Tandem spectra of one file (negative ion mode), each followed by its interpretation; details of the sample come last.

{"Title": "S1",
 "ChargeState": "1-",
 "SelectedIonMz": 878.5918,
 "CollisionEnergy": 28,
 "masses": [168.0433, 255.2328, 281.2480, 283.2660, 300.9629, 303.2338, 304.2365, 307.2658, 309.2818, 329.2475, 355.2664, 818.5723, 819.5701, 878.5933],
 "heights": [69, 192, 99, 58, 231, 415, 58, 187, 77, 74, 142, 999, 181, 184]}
Level 3: PC 40:6 | C48H84NO8P | [M+HCOO]-. Only the total of carbons and double bonds is known. RT 8.5 min.
Peak formulas, by exact mass: m/z 168.0433 C4H11NO4P- | m/z 255.2328 C16H31O2- | m/z 281.2480 C18H33O2- | m/z 303.2338 C20H31O2- | m/z 307.2658 C20H35O2- | m/z 818.5723 C47H81NO8P- (loss of C2H4O2) | m/z 878.5933 precursor

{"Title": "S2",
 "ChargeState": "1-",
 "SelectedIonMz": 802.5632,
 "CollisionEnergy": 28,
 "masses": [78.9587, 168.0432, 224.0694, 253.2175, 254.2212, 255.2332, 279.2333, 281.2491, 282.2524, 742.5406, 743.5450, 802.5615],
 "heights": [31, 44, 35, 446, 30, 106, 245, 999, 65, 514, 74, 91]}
[M+HCOO]- of PC 16:1_18:1, C42H80NO8P (rule-based lipid annotation). Double-bond positions are not determined. RT 8.4 min.
Peak formulas, by exact mass: m/z 168.0432 C4H11NO4P- | m/z 253.2175 C16H29O2- | m/z 255.2332 C16H31O2- | m/z 279.2333 C18H31O2- | m/z 281.2491 C18H33O2- | m/z 742.5406 C41H77NO8P- (loss of C2H4O2) | m/z 802.5615 precursor

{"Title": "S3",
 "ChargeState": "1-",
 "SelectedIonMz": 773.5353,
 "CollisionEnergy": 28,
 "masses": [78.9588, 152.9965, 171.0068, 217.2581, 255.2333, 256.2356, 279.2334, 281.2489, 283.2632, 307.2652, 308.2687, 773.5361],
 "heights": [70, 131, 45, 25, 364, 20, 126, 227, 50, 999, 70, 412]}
phosphatidylglycerol (or its isomer BMP); PG 36:2; C42H79O10P; [M-H]-. Only the total of carbons and double bonds is known. RT 8.5 min.
Peak formulas, by exact mass: m/z 78.9588 O3P- | m/z 152.9965 C3H6O5P- | m/z 171.0068 C3H8O6P- | m/z 255.2333 C16H31O2- | m/z 279.2334 C18H31O2- | m/z 281.2489 C18H33O2- | m/z 307.2652 C20H35O2- | m/z 773.5361 precursor

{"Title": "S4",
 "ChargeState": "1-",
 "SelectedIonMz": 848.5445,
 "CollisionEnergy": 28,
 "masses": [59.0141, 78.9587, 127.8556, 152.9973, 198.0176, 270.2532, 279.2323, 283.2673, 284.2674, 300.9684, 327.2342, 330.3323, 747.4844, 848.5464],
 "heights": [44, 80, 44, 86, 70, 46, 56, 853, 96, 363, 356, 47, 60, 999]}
Unassigned. RT 8.5 min.

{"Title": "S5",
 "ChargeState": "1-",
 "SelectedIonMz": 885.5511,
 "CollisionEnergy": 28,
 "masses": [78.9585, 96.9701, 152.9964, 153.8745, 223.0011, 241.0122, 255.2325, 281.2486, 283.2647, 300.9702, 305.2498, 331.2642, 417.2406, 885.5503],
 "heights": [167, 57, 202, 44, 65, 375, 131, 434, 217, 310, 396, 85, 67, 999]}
Level 3: PI 18:1_20:3 | C47H83O13P | [M-H]-. Chain lengths come from the fragments; sn-positions and double-bond positions are open. RT 8.5 min.
Peak formulas, by exact mass: m/z 78.9585 O3P- | m/z 96.9701 H2O4P- | m/z 152.9964 C3H6O5P- | m/z 223.0011 C6H8O7P- | m/z 241.0122 C6H10O8P- | m/z 255.2325 C16H31O2- | m/z 281.2486 C18H33O2- | m/z 283.2647 C18H35O2- | m/z 305.2498 C20H33O2- | m/z 331.2642 C22H35O2- | m/z 417.2406 C21H38O6P- | m/z 885.5503 precursor

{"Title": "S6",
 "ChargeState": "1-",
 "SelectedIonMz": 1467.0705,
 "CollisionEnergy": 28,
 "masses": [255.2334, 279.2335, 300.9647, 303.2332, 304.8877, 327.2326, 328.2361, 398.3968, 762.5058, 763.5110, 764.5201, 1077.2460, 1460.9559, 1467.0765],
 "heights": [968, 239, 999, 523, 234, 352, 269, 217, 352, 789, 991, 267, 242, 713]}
Not annotated. RT 8.5 min.

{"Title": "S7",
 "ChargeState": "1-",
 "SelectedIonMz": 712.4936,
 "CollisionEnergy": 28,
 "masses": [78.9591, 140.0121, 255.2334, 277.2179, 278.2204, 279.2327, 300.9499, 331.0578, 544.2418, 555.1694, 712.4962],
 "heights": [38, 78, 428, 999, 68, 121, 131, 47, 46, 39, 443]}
Head-group and chain ions give phosphatidylethanolamine: PE 16:0_18:3, C39H72NO8P, [M-H]-. Double-bond positions are not determined. RT 8.5 min.
Peak formulas, by exact mass: m/z 140.0121 C2H7NO4P- | m/z 255.2334 C16H31O2- | m/z 277.2179 C18H29O2- | m/z 279.2327 C18H31O2- | m/z 712.4962 precursor

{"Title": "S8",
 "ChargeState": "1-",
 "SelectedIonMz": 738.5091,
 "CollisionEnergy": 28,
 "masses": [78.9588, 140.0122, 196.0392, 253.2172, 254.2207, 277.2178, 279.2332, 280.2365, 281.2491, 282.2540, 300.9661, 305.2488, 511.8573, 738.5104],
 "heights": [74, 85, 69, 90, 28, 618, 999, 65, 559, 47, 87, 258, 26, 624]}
PE 36:4, C41H74NO8P, [M-H]-; phosphatidylethanolamine by its class-specific fragments. Only the total of carbons and double bonds is known. RT 8.4 min.
Peak formulas, by exact mass: m/z 78.9588 O3P- | m/z 140.0122 C2H7NO4P- | m/z 196.0392 C5H11NO5P- | m/z 253.2172 C16H29O2- | m/z 277.2178 C18H29O2- | m/z 279.2332 C18H31O2- | m/z 281.2491 C18H33O2- | m/z 305.2488 C20H33O2- | m/z 738.5104 precursor

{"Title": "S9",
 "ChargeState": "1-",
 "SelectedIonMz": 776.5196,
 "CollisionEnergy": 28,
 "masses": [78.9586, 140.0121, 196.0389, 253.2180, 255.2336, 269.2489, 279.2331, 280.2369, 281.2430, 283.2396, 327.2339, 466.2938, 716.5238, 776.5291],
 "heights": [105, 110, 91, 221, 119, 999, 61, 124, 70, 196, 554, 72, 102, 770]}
No confident match or formula. RT 8.6 min.

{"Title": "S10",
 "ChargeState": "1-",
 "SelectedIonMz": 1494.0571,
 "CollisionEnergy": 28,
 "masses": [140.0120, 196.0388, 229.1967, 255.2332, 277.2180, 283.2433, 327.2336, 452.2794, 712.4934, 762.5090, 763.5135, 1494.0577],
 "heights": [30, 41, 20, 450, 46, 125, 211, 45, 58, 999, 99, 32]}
Unassigned. RT 8.4 min.

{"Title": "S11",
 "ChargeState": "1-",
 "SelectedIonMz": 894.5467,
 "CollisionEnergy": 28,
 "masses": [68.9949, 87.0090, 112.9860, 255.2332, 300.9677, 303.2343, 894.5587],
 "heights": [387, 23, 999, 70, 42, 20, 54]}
Unassigned. RT 8.4 min.

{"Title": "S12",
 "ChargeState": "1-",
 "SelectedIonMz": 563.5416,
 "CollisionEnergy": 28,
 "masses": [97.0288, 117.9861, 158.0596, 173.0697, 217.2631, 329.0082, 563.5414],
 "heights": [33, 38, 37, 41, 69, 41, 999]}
Not annotated. RT 8.4 min.

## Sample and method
Sample origin: Mus musculus
Instrument: Thermo Q Exactive HF hybrid Orbitrap
Preparation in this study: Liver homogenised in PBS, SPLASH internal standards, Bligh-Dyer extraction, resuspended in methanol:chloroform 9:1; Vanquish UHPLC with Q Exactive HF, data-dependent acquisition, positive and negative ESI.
Material: liver
Medium: standard chow diet
Data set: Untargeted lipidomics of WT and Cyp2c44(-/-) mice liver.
